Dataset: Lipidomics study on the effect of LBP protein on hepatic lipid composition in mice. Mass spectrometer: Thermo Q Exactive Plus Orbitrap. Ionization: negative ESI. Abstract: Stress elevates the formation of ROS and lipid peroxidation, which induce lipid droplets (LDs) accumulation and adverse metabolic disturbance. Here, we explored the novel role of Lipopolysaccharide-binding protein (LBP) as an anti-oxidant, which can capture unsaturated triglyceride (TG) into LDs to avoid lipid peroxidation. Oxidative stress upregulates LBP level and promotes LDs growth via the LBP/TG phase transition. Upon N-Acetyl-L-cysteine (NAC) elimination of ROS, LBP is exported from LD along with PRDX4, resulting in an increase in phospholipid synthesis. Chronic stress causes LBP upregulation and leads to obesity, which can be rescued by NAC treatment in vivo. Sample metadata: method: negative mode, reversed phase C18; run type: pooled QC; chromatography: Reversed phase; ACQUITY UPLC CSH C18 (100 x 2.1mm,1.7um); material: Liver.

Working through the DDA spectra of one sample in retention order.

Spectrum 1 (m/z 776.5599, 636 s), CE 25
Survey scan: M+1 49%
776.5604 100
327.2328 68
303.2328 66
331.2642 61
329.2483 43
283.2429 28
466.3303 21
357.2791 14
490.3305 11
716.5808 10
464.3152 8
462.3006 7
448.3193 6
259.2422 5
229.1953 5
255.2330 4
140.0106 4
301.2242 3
Ion C45H79NO7P-, likely [M-H]- of C45H80NO7P; structure open. Class: Glycerophospholipids. Estimated probability 0.92.

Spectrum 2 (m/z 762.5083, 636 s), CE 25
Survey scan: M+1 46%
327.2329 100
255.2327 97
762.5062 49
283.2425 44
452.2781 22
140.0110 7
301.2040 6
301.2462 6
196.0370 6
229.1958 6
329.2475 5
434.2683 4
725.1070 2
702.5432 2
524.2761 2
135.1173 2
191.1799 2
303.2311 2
Fragments are those of a phosphatidylethanolamine. Mass fits PE 16:0_22:6, C43H74NO8P, as [M-H]-.

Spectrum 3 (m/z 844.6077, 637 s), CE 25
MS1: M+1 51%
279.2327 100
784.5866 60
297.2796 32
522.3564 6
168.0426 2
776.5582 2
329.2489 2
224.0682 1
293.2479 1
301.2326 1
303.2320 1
phosphatidylcholine; PC 18:2_19:0; C45H86NO8P; [M+HCOO]-.

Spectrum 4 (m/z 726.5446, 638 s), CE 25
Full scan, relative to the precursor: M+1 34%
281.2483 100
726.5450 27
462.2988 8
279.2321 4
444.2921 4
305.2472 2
Lipid PE O-36:3 (C41H78NO7P, [M-H]-); chains and positions are not fixed. Estimated probability 0.98.

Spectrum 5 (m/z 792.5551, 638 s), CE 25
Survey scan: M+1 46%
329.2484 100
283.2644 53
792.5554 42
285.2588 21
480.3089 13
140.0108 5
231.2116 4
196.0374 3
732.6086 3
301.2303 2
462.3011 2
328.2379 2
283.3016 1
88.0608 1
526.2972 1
Level 3: PE 18:0_22:5 | C45H80NO8P | [M-H]-.
